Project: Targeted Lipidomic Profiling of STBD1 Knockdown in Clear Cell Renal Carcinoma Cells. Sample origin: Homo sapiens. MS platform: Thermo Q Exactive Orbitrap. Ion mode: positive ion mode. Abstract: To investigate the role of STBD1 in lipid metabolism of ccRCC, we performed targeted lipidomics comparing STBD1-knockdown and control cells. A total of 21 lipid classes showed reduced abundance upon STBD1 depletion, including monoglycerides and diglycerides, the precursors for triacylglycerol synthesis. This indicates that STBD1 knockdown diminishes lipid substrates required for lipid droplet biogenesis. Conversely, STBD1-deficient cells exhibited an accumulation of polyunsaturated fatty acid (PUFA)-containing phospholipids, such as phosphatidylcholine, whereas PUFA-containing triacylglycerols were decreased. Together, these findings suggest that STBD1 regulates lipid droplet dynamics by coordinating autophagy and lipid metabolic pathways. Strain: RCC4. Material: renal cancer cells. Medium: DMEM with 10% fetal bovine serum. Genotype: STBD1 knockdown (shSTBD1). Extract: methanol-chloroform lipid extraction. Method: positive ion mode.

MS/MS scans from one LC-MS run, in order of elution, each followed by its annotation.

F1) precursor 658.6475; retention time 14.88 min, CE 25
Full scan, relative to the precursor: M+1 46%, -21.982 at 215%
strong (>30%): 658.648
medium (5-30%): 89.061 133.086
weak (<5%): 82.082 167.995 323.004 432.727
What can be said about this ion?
Likely formula C42H85NO2 ([M+Na]+, ion C42H85NNaO2+). This ion alone may not settle the call. (p = 0.93)

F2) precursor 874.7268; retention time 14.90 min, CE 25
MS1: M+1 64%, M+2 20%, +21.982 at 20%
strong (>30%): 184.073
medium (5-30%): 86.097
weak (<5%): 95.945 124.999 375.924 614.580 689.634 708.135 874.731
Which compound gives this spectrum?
[M+H]+ of PC 42:0, C50H100NO8P (rule-based lipid annotation). Only the total of carbons and double bonds is known.
Peaks: m/z 874.731 precursor | m/z 184.073 C5H15NO4P+ | m/z 86.097 C5H12N+

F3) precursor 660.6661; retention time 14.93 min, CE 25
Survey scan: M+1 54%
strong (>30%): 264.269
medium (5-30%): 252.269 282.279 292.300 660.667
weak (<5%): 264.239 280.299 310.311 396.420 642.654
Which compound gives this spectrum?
Level 3: Cer 18:1;O2/26:0 | C44H87NO3 | [M+H-H2O]+.
Peaks: m/z 660.667 precursor | m/z 252.269 C17H34N+

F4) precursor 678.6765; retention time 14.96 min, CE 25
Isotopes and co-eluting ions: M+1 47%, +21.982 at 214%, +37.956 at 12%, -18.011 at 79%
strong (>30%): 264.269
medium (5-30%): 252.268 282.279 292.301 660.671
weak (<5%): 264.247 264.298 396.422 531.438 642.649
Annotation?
Head-group and chain ions give ceramide: Cer 18:1;O2/26:0, C44H87NO3, [M+H]+.
Peaks: m/z 292.301 C20H38N+

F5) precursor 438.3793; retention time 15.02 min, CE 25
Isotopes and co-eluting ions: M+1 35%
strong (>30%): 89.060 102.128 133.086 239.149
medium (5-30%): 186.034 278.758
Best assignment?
Ion formula C23H52NO6+; adduct and structure open. Class: Organooxygen compounds. (p = 0.96)

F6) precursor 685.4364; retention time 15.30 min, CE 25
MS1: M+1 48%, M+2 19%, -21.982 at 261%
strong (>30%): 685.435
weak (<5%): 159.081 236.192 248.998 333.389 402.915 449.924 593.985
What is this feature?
Unassigned.

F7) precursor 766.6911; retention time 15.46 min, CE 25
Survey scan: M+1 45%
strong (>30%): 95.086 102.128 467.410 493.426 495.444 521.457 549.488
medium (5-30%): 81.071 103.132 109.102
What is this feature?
Ion formula C47H92NO6+; adduct and structure open. Class: Glycerolipids. (p = 1.00).
Peaks: m/z 521.457 C33H61O4+ | m/z 495.444 C31H59O4+ | m/z 109.102 C8H13+ | m/z 95.086 C7H11+ | m/z 81.071 C6H9+

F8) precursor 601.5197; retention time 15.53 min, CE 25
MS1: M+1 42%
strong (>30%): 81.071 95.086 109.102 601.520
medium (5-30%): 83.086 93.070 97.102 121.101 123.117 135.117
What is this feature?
Likely formula C39H70O5 ([M+H-H2O]+, ion C39H69O4+). Class: Glycerolipids. (p = 0.95).
Peaks: m/z 601.520 precursor | m/z 135.117 C10H15+ | m/z 123.117 C9H15+ | m/z 121.101 C9H13+ | m/z 109.102 C8H13+ | m/z 97.102 C7H13+ | m/z 95.086 C7H11+ | m/z 93.070 C7H9+ | m/z 83.086 C6H11+ | m/z 81.071 C6H9+

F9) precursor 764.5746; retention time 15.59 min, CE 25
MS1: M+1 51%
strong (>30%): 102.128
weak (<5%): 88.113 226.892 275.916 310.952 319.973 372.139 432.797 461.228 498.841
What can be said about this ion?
Unassigned.

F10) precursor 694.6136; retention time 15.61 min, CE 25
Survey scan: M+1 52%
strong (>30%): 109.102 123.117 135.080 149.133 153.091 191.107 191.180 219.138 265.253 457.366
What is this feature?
Likely formula C46H76O3 ([M+NH4]+, ion C46H80NO3+). Class: Prenol lipids. (p = 0.92).
Peaks: m/z 219.138 C14H19O2+ | m/z 191.180 C14H23+ | m/z 191.107 C12H15O2+ | m/z 153.091 C9H13O2+ | m/z 149.133 C11H17+ | m/z 135.080 C9H11O+ | m/z 123.117 C9H15+ | m/z 109.102 C8H13+
Structure candidates for C46H76O3 [M+NH4]+, most likely first: 11% CCCCCCCCCCCCCCCCCC(=O)Oc1cc2c(c(C)c1C)OC(C)(CCC=C(C)CCC=C(C)CCC=C(C)C)CC2 (in silico) | 89% other

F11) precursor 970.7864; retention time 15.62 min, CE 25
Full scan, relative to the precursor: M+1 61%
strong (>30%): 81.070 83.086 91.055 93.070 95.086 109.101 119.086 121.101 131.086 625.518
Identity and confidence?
Precursor ion composition C63H104NO6+; no structure assigned.
Peaks: m/z 131.086 C10H11+ | m/z 121.101 C9H13+ | m/z 119.086 C9H11+ | m/z 109.101 C8H13+ | m/z 95.086 C7H11+ | m/z 93.070 C7H9+ | m/z 91.055 C7H7+ | m/z 83.086 C6H11+ | m/z 81.070 C6H9+

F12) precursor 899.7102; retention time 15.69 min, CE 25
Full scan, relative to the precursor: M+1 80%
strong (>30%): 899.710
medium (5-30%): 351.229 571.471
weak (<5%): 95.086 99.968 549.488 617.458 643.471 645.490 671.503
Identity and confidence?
Tentative composition C57H96NaO6+.
Peaks: m/z 899.710 precursor | m/z 671.503 C43H68NaO4+ | m/z 643.471 C41H64NaO4+ | m/z 571.471 C35H64NaO4+ | m/z 549.488 C33H66NaO4+ | m/z 95.086 C7H11+

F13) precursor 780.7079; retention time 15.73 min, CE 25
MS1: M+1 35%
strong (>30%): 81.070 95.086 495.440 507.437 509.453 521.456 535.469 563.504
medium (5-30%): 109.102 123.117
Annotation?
triacylglycerol; TG 45:1; C48H90O6; [M+NH4]+.
Peaks: m/z 123.117 C9H15+ | m/z 109.102 C8H13+ | m/z 95.086 C7H11+ | m/z 81.070 C6H9+

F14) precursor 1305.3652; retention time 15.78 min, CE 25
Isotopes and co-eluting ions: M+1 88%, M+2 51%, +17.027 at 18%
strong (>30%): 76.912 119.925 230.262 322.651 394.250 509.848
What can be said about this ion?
Unassigned.

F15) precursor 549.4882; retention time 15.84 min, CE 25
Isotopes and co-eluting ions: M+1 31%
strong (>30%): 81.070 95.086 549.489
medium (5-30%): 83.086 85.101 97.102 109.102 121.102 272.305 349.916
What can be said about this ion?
Ion formula C35H65O4+; adduct and structure open. Class: Glycerolipids. (p = 1.00).
Peaks: m/z 549.489 precursor | m/z 121.102 C9H13+ | m/z 109.102 C8H13+ | m/z 97.102 C7H13+ | m/z 95.086 C7H11+ | m/z 85.101 C6H13+ | m/z 83.086 C6H11+ | m/z 81.070 C6H9+

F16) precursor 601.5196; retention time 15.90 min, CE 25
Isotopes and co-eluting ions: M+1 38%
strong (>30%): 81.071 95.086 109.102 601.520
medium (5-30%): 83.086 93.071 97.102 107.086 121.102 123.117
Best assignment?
Ion formula C39H69O4+; adduct and structure open. Class: Glycerolipids. (p = 1.00).
Peaks: m/z 601.520 precursor | m/z 123.117 C9H15+ | m/z 121.102 C9H13+ | m/z 109.102 C8H13+ | m/z 107.086 C8H11+ | m/z 97.102 C7H13+ | m/z 95.086 C7H11+ | m/z 93.071 C7H9+ | m/z 83.086 C6H11+ | m/z 81.071 C6H9+

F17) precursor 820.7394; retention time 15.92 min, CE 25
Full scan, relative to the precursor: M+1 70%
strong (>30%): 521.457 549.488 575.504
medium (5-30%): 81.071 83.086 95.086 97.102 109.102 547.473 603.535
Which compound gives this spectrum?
triacylglycerol; TG 48:2; C51H94O6; [M+NH4]+. Sum composition; the individual chains are not resolved.
Peaks: m/z 547.473 C35H63O4+ | m/z 109.102 C8H13+ | m/z 97.102 C7H13+ | m/z 95.086 C7H11+ | m/z 83.086 C6H11+ | m/z 81.071 C6H9+

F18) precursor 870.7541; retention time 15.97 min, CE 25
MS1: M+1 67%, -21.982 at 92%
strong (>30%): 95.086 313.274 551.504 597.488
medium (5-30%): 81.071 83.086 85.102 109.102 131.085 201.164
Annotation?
Lipid: TG 52:5 (C55H96O6, [M+NH4]+).
Peaks: m/z 201.164 C15H21+ | m/z 131.085 C10H11+ | m/z 109.102 C8H13+ | m/z 95.086 C7H11+ | m/z 85.102 C6H13+ | m/z 83.086 C6H11+ | m/z 81.071 C6H9+

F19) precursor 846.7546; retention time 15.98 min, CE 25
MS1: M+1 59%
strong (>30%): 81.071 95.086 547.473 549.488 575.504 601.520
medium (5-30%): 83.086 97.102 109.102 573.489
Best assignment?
Lipid: TG 50:3 (C53H96O6, [M+NH4]+).
Peaks: m/z 601.520 C39H69O4+ | m/z 573.489 C37H65O4+ | m/z 109.102 C8H13+ | m/z 97.102 C7H13+ | m/z 95.086 C7H11+ | m/z 83.086 C6H11+ | m/z 81.071 C6H9+

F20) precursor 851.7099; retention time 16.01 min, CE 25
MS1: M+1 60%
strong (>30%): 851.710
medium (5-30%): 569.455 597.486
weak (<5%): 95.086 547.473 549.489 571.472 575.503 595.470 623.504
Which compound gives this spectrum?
Likely formula C53H96O6 ([M+Na]+, ion C53H96NaO6+). Class: Glycerolipids. (p = 0.95).
Peaks: m/z 851.710 precursor | m/z 623.504 C39H68NaO4+ | m/z 575.503 C35H68NaO4+ | m/z 571.472 C35H64NaO4+ | m/z 569.455 C35H62NaO4+ | m/z 95.086 C7H11+

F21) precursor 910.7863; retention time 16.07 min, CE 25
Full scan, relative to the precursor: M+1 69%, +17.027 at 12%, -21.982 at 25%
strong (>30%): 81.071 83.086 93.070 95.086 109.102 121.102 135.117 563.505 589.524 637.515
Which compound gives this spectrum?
Likely formula C58H100O6 ([M+NH4]+, ion C58H104NO6+). Class: Glycerolipids. (p = 0.98).
Peaks: m/z 589.524 C38H69O4+ | m/z 563.505 C36H67O4+ | m/z 135.117 C10H15+ | m/z 121.102 C9H13+ | m/z 109.102 C8H13+ | m/z 95.086 C7H11+ | m/z 93.070 C7H9+ | m/z 83.086 C6H11+ | m/z 81.071 C6H9+

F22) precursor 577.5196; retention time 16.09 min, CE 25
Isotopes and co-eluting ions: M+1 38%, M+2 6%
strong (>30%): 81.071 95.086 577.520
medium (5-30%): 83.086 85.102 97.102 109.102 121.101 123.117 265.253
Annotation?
Ion formula C37H69O4+; adduct and structure open. Class: Glycerolipids. (p = 1.00).
Peaks: m/z 577.520 precursor | m/z 265.253 C18H33O+ | m/z 123.117 C9H15+ | m/z 121.101 C9H13+ | m/z 109.102 C8H13+ | m/z 97.102 C7H13+ | m/z 95.086 C7H11+ | m/z 85.102 C6H13+ | m/z 83.086 C6H11+ | m/z 81.071 C6H9+

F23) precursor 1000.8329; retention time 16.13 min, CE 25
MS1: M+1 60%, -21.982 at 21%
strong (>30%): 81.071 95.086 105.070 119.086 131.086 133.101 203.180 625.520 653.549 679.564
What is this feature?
Tentative composition C65H110NO6+.
Peaks: m/z 203.180 C15H23+ | m/z 133.101 C10H13+ | m/z 131.086 C10H11+ | m/z 119.086 C9H11+ | m/z 105.070 C8H9+ | m/z 95.086 C7H11+ | m/z 81.071 C6H9+

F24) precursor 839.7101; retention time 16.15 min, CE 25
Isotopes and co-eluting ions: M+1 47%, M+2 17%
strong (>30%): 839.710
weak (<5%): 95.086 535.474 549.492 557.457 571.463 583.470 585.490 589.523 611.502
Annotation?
Likely formula C52H96O6 ([M+Na]+, ion C52H96NaO6+). Class: Glycerolipids. (p = 0.96).
Peaks: m/z 839.710 precursor | m/z 611.502 C38H68NaO4+ | m/z 589.523 C38H69O4+ | m/z 557.457 C34H62NaO4+ | m/z 549.492 C35H65O4+ | m/z 95.086 C7H11+

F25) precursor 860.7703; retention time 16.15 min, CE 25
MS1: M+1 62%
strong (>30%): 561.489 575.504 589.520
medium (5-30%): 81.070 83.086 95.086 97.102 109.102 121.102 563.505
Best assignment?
Level 3: TG 51:3 | C54H98O6 | [M+NH4]+.
Peaks: m/z 589.520 C38H69O4+ | m/z 563.505 C36H67O4+ | m/z 561.489 C36H65O4+ | m/z 121.102 C9H13+ | m/z 109.102 C8H13+ | m/z 97.102 C7H13+ | m/z 95.086 C7H11+ | m/z 83.086 C6H11+ | m/z 81.070 C6H9+

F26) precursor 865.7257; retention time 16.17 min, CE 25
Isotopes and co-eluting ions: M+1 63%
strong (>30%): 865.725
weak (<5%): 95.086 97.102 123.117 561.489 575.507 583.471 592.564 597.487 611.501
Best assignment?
Likely formula C54H98O6 ([M+Na]+, ion C54H98NaO6+). Class: Glycerolipids. (p = 0.96).
Peaks: m/z 865.725 precursor | m/z 597.487 C37H66NaO4+ | m/z 583.471 C36H64NaO4+ | m/z 575.507 C37H67O4+ | m/z 123.117 C9H15+ | m/z 97.102 C7H13+ | m/z 95.086 C7H11+

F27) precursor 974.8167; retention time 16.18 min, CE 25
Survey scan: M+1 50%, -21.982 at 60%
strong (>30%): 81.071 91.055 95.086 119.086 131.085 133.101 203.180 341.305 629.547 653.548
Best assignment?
Tentative composition C63H108NO6+.
Peaks: m/z 203.180 C15H23+ | m/z 133.101 C10H13+ | m/z 131.085 C10H11+ | m/z 119.086 C9H11+ | m/z 95.086 C7H11+ | m/z 91.055 C7H7+ | m/z 81.071 C6H9+

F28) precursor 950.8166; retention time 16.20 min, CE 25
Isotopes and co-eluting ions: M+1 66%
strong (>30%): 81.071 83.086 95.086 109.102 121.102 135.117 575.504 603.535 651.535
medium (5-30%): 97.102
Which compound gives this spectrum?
Lipid: TG 58:7 (C61H104O6, [M+NH4]+).
Peaks: m/z 135.117 C10H15+ | m/z 121.102 C9H13+ | m/z 109.102 C8H13+ | m/z 97.102 C7H13+ | m/z 95.086 C7H11+ | m/z 83.086 C6H11+ | m/z 81.071 C6H9+

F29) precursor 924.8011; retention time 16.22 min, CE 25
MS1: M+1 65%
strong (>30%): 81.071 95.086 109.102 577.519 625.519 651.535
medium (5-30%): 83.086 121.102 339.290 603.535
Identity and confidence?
Lipid: TG 56:6 (C59H102O6, [M+NH4]+). Only the total of carbons and double bonds is known.
Peaks: m/z 121.102 C9H13+ | m/z 109.102 C8H13+ | m/z 95.086 C7H11+ | m/z 83.086 C6H11+ | m/z 81.071 C6H9+

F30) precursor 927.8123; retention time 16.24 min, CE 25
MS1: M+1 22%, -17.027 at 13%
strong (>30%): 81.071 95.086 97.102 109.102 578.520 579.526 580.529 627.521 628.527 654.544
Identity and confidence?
Ion formula C58H107N2O6+; adduct and structure open. This ion alone may not settle the call. (p = 0.97).
Peaks: m/z 578.520 C39H66N2O+• | m/z 109.102 C8H13+ | m/z 97.102 C7H13+ | m/z 95.086 C7H11+ | m/z 81.071 C6H9+

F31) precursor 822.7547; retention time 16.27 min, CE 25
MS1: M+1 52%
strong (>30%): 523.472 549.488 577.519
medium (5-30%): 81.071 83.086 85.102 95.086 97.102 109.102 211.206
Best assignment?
Level 3: TG 48:1 | C51H96O6 | [M+NH4]+.
Peaks: m/z 211.206 C14H27O+ | m/z 109.102 C8H13+ | m/z 97.102 C7H13+ | m/z 95.086 C7H11+ | m/z 85.102 C6H13+ | m/z 83.086 C6H11+ | m/z 81.071 C6H9+

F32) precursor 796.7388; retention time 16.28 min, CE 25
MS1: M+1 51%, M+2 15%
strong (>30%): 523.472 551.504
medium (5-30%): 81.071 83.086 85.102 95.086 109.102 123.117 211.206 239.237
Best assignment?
[M+NH4]+ of TG 46:0, C49H94O6 (rule-based lipid annotation).
Peaks: m/z 123.117 C9H15+ | m/z 109.102 C8H13+ | m/z 95.086 C7H11+ | m/z 85.102 C6H13+ | m/z 83.086 C6H11+ | m/z 81.071 C6H9+

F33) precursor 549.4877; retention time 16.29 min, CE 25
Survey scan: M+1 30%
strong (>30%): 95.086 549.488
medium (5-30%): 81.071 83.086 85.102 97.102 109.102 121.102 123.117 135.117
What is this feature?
Likely formula C35H66O5 ([M+H-H2O]+, ion C35H65O4+). Class: Glycerolipids. (p = 0.91).
Peaks: m/z 549.488 precursor | m/z 135.117 C10H15+ | m/z 123.117 C9H15+ | m/z 121.102 C9H13+ | m/z 109.102 C8H13+ | m/z 97.102 C7H13+ | m/z 95.086 C7H11+ | m/z 85.102 C6H13+ | m/z 83.086 C6H11+ | m/z 81.071 C6H9+

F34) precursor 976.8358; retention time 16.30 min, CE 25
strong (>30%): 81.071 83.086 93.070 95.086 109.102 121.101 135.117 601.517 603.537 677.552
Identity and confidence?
Level 3: TG 60:8 | C63H106O6 | [M+NH4]+.
Peaks: m/z 677.552 C45H73O4+ | m/z 603.537 C39H71O4+ | m/z 135.117 C10H15+ | m/z 121.101 C9H13+ | m/z 109.102 C8H13+ | m/z 95.086 C7H11+ | m/z 93.070 C7H9+ | m/z 83.086 C6H11+ | m/z 81.071 C6H9+

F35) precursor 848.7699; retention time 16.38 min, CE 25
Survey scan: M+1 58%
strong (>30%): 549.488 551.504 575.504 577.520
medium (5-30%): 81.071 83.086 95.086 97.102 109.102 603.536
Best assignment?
[M+NH4]+ of TG 50:2, C53H98O6 (rule-based lipid annotation).
Peaks: m/z 603.536 C39H71O4+ | m/z 109.102 C8H13+ | m/z 97.102 C7H13+ | m/z 95.086 C7H11+ | m/z 83.086 C6H11+ | m/z 81.071 C6H9+

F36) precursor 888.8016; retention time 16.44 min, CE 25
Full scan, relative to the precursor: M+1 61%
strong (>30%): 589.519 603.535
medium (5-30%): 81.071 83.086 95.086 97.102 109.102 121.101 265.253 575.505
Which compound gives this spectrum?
Level 3: TG 53:3 | C56H102O6 | [M+NH4]+. Only the total of carbons and double bonds is known.
Peaks: m/z 575.505 C37H67O4+ | m/z 121.101 C9H13+ | m/z 109.102 C8H13+ | m/z 97.102 C7H13+ | m/z 95.086 C7H11+ | m/z 83.086 C6H11+ | m/z 81.071 C6H9+

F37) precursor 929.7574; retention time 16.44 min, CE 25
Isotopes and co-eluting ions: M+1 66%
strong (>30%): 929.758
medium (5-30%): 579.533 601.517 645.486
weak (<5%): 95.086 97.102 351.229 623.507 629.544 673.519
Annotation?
Likely formula C59H102O6 ([M+Na]+, ion C59H102NaO6+). Class: Glycerolipids. (p = 0.96).
Peaks: m/z 929.758 precursor | m/z 673.519 C43H70NaO4+ | m/z 645.486 C41H66NaO4+ | m/z 623.507 C41H67O4+ | m/z 97.102 C7H13+ | m/z 95.086 C7H11+

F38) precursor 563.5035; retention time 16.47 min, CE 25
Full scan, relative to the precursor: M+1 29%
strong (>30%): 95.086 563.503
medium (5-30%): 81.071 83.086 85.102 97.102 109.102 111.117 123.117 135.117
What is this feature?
Ion formula C36H67O4+; adduct and structure open. Class: Glycerolipids. (p = 0.99).
Peaks: m/z 563.503 precursor | m/z 135.117 C10H15+ | m/z 123.117 C9H15+ | m/z 111.117 C8H15+ | m/z 109.102 C8H13+ | m/z 97.102 C7H13+ | m/z 95.086 C7H11+ | m/z 85.102 C6H13+ | m/z 83.086 C6H11+ | m/z 81.071 C6H9+
